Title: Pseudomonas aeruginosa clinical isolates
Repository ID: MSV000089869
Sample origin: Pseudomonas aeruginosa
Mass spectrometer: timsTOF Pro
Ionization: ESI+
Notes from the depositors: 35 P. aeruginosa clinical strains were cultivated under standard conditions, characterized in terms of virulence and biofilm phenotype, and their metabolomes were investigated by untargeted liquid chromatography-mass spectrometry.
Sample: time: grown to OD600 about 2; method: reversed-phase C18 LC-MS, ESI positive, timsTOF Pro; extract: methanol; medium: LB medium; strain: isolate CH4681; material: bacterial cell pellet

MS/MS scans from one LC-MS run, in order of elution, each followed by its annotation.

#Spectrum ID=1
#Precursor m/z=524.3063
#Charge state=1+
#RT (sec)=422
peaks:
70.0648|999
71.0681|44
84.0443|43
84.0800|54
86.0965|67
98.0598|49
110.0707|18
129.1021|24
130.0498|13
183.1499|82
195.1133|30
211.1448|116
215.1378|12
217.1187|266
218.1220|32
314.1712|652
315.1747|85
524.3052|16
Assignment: Ion C25H42N5O7+, likely [M+H]+ of C25H41N5O7; structure open. Class: Polypeptides.
Structure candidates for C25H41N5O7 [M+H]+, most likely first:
  CCC(C)C(NC(=O)C1CCCN1)C(=O)N1CCCC1C(=O)N1CCCC1C(=O)NC(C(=O)O)C(C)O (in silico), p=0.13
  none of these, p=0.87

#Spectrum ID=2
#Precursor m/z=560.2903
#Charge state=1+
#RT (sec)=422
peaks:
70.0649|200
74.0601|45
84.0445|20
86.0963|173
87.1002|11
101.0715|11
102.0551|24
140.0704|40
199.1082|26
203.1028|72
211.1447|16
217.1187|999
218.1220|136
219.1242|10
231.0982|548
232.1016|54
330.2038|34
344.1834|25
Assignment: Ion C24H42N5O10+, likely [M+H]+ of C24H41N5O10; structure open. Class: Polypeptides.
Structure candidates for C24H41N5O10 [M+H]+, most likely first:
  CCC(C)C(NC(=O)C(CCC(=O)O)NC(=O)C(N)C(C)O)C(=O)N1CCCC1C(=O)NC(C(=O)O)C(C)O (in silico), p=0.20
  none of these, p=0.80

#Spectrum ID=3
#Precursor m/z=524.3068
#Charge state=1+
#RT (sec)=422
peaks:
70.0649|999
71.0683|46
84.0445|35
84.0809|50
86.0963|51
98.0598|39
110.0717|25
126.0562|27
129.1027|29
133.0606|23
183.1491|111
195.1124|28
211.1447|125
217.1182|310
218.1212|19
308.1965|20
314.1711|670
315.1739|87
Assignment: Peaks explained: 314.1711 C14H24N3O5+, 70.0649 C4H8N+. Ion C25H42N5O7+, likely [M+H]+ of C25H41N5O7; structure open. Class: Polypeptides.
Structure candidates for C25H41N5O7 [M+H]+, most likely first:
  CCC(C)C(NC(=O)C1CCCN1)C(=O)N1CCCC1C(=O)N1CCCC1C(=O)NC(C(=O)O)C(C)O (in silico), p=0.13
  none of these, p=0.87

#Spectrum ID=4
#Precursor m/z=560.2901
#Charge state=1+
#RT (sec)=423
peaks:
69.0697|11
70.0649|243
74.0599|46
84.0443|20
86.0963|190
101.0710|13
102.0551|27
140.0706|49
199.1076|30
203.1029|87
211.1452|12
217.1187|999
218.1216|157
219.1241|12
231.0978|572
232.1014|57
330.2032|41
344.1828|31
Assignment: Fragment formulas: 231.0978 C9H15N2O5+, 217.1187 C9H17N2O4+, 86.0963 C5H12N+, 70.0649 C4H8N+. Ion C24H42N5O10+, likely [M+H]+ of C24H41N5O10; structure open. Class: Polypeptides.
Structure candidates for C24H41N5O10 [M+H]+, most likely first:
  CCC(C)C(NC(=O)C(CCC(=O)O)NC(=O)C(N)C(C)O)C(=O)N1CCCC1C(=O)NC(C(=O)O)C(C)O (in silico), p=0.20
  none of these, p=0.80

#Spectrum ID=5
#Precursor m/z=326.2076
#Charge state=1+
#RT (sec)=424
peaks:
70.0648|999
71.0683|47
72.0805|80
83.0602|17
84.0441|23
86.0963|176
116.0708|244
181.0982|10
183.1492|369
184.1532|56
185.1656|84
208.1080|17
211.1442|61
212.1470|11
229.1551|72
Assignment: Fragments: 183.1492 C10H19N2O+, 116.0708 C5H10NO2+, 70.0648 C4H8N+. Ion C16H28N3O4+, likely [M+H]+ of C16H27N3O4; structure open.
Structure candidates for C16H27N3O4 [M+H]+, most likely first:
  Pro-Ile-Pro, CCC(C)C(NC(=O)C1CCCN1)C(=O)N1CCCC1C(=O)O, p=0.15
  Ile-Pro-Pro, CCC(C)C(N)C(=O)N1CCCC1C(=O)N1CCCC1C(=O)O, p=0.08
  Pro-Leu-Pro, CC(C)CC(NC(=O)C1CCCN1)C(=O)N1CCCC1C(=O)O, p=0.07
  none of these, p=0.70

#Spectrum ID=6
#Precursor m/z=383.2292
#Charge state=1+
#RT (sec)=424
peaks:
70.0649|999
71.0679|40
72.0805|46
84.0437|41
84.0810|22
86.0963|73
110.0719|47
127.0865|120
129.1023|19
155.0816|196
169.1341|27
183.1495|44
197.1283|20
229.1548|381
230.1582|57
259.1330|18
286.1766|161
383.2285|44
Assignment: Assigned ions: 229.1548 C11H21N2O3+, 70.0649 C4H8N+. Ion C18H31N4O5+, likely [M+H]+ of C18H30N4O5; structure open. Class: Polypeptides.
Structure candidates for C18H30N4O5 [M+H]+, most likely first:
  CCC(C)C(NC(=O)C1CCCN1C(=O)CNC(=O)C1CCCN1)C(=O)O (in silico), p=0.13
  CC(C)CC(NC(=O)C1CCCN1C(=O)CNC(=O)C1CCCN1)C(=O)O (in silico), p=0.05
  none of these, p=0.82

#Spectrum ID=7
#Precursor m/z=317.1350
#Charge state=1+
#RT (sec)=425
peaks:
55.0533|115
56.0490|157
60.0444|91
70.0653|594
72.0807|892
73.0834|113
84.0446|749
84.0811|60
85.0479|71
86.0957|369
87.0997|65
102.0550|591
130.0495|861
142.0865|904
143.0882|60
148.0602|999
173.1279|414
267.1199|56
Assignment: Fragment formulas: 148.0602 C5H10NO4+, 142.0865 C7H12NO2+. Ion C13H21N2O7+, likely [M+H]+ of C13H20N2O7; structure open. Class: Carboxylic acids and derivatives.
Structure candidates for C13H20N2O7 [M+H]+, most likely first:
  CC(=O)C(=O)NC(C(=O)NC(CCC(=O)O)C(=O)O)C(C)C (in silico), p=0.12
  none of these, p=0.88

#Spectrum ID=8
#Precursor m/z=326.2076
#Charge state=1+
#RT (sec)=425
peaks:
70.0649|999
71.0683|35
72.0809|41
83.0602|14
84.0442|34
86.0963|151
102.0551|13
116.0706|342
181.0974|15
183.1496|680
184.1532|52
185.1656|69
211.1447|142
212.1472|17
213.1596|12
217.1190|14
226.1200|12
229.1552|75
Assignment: Ion C16H28N3O4+, likely [M+H]+ of C16H27N3O4; structure open. Class: Carboxylic acids and derivatives.
Structure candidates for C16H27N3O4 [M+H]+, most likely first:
  Pro-Leu-Pro, CC(C)CC(NC(=O)C1CCCN1)C(=O)N1CCCC1C(=O)O, p=0.21
  Pro-Ile-Pro, CCC(C)C(NC(=O)C1CCCN1)C(=O)N1CCCC1C(=O)O, p=0.18
  none of these, p=0.61

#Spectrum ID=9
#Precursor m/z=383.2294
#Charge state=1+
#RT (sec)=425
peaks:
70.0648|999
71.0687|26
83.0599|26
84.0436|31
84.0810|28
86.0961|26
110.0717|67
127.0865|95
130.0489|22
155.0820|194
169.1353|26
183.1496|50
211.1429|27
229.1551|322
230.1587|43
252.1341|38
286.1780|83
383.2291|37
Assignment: Main product ions: 229.1551 C11H21N2O3+, 70.0648 C4H8N+. Ion C18H31N4O5+, likely [M+H]+ of C18H30N4O5; structure open. Class: Polypeptides.
Structure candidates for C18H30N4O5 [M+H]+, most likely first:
  CC(C)CC(NC(=O)C1CCCN1C(=O)C1CCCN1C(=O)CN)C(=O)O (in silico), p=0.10
  CCC(C)C(NC(=O)C1CCCN1C(=O)C1CCCN1C(=O)CN)C(=O)O (in silico), p=0.06
  none of these, p=0.84

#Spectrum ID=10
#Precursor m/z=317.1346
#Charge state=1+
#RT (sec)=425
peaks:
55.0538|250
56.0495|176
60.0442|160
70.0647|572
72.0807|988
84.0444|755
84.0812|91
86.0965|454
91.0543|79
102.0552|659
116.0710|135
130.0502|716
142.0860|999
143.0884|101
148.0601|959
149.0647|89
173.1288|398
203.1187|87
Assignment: Ion C13H21N2O7+, likely [M+H]+ of C13H20N2O7; structure open. Class: Carboxylic acids and derivatives.

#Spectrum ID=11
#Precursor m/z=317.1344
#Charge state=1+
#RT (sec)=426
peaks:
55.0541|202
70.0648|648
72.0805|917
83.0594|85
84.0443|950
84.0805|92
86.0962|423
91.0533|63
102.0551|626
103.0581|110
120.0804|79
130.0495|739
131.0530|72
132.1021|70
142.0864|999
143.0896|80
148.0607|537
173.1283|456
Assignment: Ion C13H21N2O7+, likely [M+H]+ of C13H20N2O7; structure open. Class: Carboxylic acids and derivatives.
Structure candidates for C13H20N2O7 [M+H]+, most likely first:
  CC(=O)C(=O)NC(C(=O)NC(CCC(=O)O)C(=O)O)C(C)C (in silico), p=0.12
  none of these, p=0.88

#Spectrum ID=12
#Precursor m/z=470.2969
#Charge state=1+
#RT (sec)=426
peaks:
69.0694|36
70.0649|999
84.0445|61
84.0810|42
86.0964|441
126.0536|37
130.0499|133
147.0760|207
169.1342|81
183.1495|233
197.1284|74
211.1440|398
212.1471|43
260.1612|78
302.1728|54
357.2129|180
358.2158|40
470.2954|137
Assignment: Ion C22H40N5O6+, likely [M+H]+ of C22H39N5O6; structure open. Class: Polypeptides.

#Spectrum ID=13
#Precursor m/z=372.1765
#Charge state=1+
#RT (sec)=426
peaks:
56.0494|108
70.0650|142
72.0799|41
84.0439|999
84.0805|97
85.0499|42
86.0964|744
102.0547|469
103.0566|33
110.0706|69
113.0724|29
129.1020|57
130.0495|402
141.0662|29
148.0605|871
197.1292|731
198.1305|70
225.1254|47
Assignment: Ion C16H26N3O7+, likely [M+H]+ of C16H25N3O7; structure open. Class: Polypeptides.
Structure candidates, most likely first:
  CC(C)CC(NC(=O)C1CCC(=O)N1)C(=O)NC(CCC(=O)O)C(=O)O as [M+H]+ (in silico), p=0.15
  Glu-Leu-Glu, CC(C)CC(NC(=O)C(N)CCC(=O)O)C(=O)NC(CCC(=O)O)C(=O)O as [M+H-H2O]+, p=0.10
  none of these, p=0.75

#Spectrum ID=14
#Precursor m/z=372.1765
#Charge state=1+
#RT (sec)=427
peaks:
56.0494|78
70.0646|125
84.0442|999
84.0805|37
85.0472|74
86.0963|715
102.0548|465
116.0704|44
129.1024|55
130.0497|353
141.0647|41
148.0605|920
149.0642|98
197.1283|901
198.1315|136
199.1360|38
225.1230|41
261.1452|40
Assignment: Ion C16H26N3O7+, likely [M+H]+ of C16H25N3O7; structure open. Class: Polypeptides.
Structure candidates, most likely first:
  CC(C)CC(NC(=O)C1CCC(=O)N1)C(=O)NC(CCC(=O)O)C(=O)O as [M+H]+ (in silico), p=0.15
  Glu-Leu-Glu, CC(C)CC(NC(=O)C(N)CCC(=O)O)C(=O)NC(CCC(=O)O)C(=O)O as [M+H-H2O]+, p=0.10
  none of these, p=0.75

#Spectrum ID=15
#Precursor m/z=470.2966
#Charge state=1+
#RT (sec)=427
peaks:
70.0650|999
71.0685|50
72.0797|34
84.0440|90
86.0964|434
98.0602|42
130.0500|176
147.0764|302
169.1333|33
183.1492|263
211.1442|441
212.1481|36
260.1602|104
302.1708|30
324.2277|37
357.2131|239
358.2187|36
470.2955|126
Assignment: Ion C22H40N5O6+, likely [M+H]+ of C22H39N5O6; structure open. Class: Polypeptides.

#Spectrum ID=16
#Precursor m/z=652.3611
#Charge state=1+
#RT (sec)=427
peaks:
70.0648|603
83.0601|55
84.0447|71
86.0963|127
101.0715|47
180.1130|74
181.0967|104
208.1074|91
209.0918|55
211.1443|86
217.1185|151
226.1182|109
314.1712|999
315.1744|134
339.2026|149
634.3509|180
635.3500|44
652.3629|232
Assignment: Fragment formulas: 314.1712 C14H24N3O5+, 70.0648 C4H8N+. Level 4: C34H46FN7O5 | [M+H]+.

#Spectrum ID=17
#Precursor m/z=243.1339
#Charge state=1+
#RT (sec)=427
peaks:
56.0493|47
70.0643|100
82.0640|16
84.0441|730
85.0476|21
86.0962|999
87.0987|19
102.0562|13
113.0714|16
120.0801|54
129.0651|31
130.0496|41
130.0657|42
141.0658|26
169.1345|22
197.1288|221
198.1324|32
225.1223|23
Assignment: Fragment formulas: 86.0962 C5H12N+, 84.0441 C4H6NO+. Level 3: related to the [M+H]+ ion of Pyroglutamylvaline, CC(C)C(NC(=O)C1CCC(=O)N1)C(=O)O, with +CH2 (+14.0157 Da). Formula C11H18N2O4, [M+H]+. Treat the relationship as a lead only.

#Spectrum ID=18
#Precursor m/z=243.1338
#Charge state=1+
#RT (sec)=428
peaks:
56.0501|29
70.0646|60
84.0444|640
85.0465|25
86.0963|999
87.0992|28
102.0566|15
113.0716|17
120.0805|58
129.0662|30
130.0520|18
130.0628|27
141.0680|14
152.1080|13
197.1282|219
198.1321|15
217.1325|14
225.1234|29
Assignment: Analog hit: Pyroglutamylvaline | CC(C)C(NC(=O)C1CCC(=O)N1)C(=O)O | [M+H]+ | delta +14.0157 | +CH2. That gives C11H18N2O4 ([M+H]+). Treat the relationship as a lead only.

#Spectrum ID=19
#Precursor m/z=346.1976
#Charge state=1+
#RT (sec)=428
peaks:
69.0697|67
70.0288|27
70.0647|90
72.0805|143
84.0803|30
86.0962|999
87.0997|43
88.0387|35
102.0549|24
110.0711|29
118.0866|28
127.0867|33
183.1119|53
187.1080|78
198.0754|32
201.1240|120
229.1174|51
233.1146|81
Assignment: Ion C15H28N3O6+, likely [M+H]+ of C15H27N3O6; structure open. Class: Polypeptides.
Structure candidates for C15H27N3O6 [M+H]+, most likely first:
  Ile-Asp-Val, CCC(C)C(N)C(=O)NC(CC(=O)O)C(=O)NC(C(=O)O)C(C)C, p=0.48
  Leu-Asp-Val, CC(C)CC(N)C(=O)NC(CC(=O)O)C(=O)NC(C(=O)O)C(C)C, p=0.17
  none of these, p=0.35

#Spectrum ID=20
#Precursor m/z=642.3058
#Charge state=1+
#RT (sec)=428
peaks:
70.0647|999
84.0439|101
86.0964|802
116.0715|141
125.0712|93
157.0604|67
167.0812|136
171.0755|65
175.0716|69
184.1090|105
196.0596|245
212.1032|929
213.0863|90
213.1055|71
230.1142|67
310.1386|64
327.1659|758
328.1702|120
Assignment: Assigned ions: 212.1032 C9H14N3O3+, 196.0596 C9H10NO4+, 86.0964 C5H12N+, 70.0647 C4H8N+. Ion C27H44N7O11+, likely [M+H]+ of C27H43N7O11; structure open. Class: Polypeptides.

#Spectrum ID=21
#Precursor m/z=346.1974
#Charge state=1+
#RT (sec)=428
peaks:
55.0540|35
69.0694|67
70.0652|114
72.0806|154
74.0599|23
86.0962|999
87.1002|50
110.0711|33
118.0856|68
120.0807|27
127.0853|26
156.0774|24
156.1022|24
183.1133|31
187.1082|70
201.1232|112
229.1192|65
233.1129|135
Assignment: Ion C15H28N3O6+, likely [M+H]+ of C15H27N3O6; structure open. Class: Polypeptides.
Structure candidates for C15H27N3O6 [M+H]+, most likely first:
  Ile-Asp-Val, CCC(C)C(N)C(=O)NC(CC(=O)O)C(=O)NC(C(=O)O)C(C)C, p=0.48
  Leu-Asp-Val, CC(C)CC(N)C(=O)NC(CC(=O)O)C(=O)NC(C(=O)O)C(C)C, p=0.17
  none of these, p=0.35

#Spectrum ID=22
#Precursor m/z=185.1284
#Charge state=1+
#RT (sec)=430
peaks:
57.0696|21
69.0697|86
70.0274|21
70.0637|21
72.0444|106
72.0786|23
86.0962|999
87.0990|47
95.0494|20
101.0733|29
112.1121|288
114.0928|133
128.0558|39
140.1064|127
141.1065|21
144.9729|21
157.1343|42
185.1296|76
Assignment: Ion C9H17N2O2+, likely [M+H]+ of C9H16N2O2; structure open. Class: Carboxylic acids and derivatives.
Structure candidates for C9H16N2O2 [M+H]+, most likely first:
  3-[(2S)-Butan-2-yl]-6-methylpiperazine-2,5-dione, CCC(C)C1NC(=O)C(C)NC1=O, p=0.32
  3-methyl-6-(2-methylpropyl)piperazine-2,5-dione, CC(C)CC1NC(=O)C(C)NC1=O, p=0.07
  none of these, p=0.61

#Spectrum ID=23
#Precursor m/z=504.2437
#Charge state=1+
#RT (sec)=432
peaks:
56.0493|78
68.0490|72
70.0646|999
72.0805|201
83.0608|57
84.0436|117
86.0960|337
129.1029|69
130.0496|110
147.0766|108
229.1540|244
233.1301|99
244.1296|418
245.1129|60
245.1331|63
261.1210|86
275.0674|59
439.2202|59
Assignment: Fragment formulas: 244.1296 C10H18N3O4+, 229.1540 C11H21N2O3+, 86.0960 C5H12N+, 84.0436 C4H6NO+, 72.0805 C4H10N+, 70.0646 C4H8N+. Ion C24H34N5O7+, likely [M+H]+ of C24H33N5O7; structure open. Class: Polypeptides.
Structure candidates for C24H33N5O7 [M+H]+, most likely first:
  NC(=O)CCC(NC(=O)C1CCCN1C(=O)C(Cc1ccc(O)cc1)NC(=O)C1CCCN1)C(=O)O (in silico), p=0.17
  NC(=O)CCC(NC(=O)C1CCCN1C(=O)C1CCCN1C(=O)C(N)Cc1ccc(O)cc1)C(=O)O (in silico), p=0.03
  none of these, p=0.80

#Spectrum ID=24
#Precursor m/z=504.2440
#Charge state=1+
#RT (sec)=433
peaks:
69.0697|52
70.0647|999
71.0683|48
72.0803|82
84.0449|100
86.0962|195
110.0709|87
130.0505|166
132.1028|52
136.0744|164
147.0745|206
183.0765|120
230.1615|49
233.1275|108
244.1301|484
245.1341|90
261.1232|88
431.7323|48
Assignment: Assigned ions: 86.0962 C5H12N+, 70.0647 C4H8N+. Ion C24H34N5O7+, likely [M+H]+ of C24H33N5O7; structure open. Class: Polypeptides.
Structure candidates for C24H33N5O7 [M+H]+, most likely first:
  NC(=O)CCC(NC(=O)C1CCCN1C(=O)C(Cc1ccc(O)cc1)NC(=O)C1CCCN1)C(=O)O (in silico), p=0.17
  NC(=O)CCC(NC(=O)C1CCCN1C(=O)C1CCCN1C(=O)C(N)Cc1ccc(O)cc1)C(=O)O (in silico), p=0.03
  none of these, p=0.80

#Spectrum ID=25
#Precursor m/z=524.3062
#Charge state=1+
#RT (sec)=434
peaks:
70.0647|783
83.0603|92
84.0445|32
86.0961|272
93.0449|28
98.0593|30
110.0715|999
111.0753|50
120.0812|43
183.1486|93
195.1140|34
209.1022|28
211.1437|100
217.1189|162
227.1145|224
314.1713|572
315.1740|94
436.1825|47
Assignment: Ion C25H42N5O7+, likely [M+H]+ of C25H41N5O7; structure open. Class: Polypeptides.
Structure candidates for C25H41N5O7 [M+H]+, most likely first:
  CCC(C)C(NC(=O)C1CCCN1)C(=O)N1CCCC1C(=O)N1CCCC1C(=O)NC(C(=O)O)C(C)O (in silico), p=0.13
  CCC(C)C(N)C(=O)N1CCCC1C(=O)N1CCCC1C(=O)N1CCCC1C(=O)NC(C(=O)O)C(C)O (in silico), p=0.03
  none of these, p=0.84

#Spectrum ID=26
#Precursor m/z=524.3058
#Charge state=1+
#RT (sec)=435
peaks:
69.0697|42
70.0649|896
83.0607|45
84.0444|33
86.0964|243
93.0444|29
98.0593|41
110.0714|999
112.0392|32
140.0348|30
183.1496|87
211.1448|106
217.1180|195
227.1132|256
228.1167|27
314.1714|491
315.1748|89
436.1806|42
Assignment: Ion C25H42N5O7+, likely [M+H]+ of C25H41N5O7; structure open. Class: Polypeptides.
Structure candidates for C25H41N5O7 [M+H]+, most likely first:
  CCC(C)C(NC(=O)C1CCCN1)C(=O)N1CCCC1C(=O)N1CCCC1C(=O)NC(C(=O)O)C(C)O (in silico), p=0.13
  CCC(C)C(N)C(=O)N1CCCC1C(=O)N1CCCC1C(=O)N1CCCC1C(=O)NC(C(=O)O)C(C)O (in silico), p=0.03
  none of these, p=0.84

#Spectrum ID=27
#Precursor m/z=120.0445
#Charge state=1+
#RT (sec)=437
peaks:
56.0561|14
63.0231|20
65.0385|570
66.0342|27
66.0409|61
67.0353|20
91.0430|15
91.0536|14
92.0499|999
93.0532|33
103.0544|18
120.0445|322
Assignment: Peaks explained: 92.0499 C6H6N+, 65.0385 C5H5+. 2-Aminobenzoic acid, Nc1ccccc1C(=O)O; C7H7NO2, [M+H-H2O]+. No standard was run.
Structure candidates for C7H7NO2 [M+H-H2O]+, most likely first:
  2-Aminobenzoic acid, Nc1ccccc1C(=O)O, p=0.95
  none of these, p=0.05

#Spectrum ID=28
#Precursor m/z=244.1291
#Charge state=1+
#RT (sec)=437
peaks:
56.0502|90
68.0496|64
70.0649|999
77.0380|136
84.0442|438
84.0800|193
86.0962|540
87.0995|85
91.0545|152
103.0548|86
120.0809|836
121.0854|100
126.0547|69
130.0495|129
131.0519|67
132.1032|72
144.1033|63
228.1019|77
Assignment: Ion formula C10H18N3O4+; adduct and structure open. Class: Carboxylic acids and derivatives.

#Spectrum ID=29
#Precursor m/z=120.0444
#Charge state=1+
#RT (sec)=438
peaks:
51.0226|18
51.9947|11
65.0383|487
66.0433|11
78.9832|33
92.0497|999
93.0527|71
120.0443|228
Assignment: Peaks explained: 92.0497 C6H6N+, 65.0383 C5H5+. Ion formula C7H6NO+; adduct and structure open.
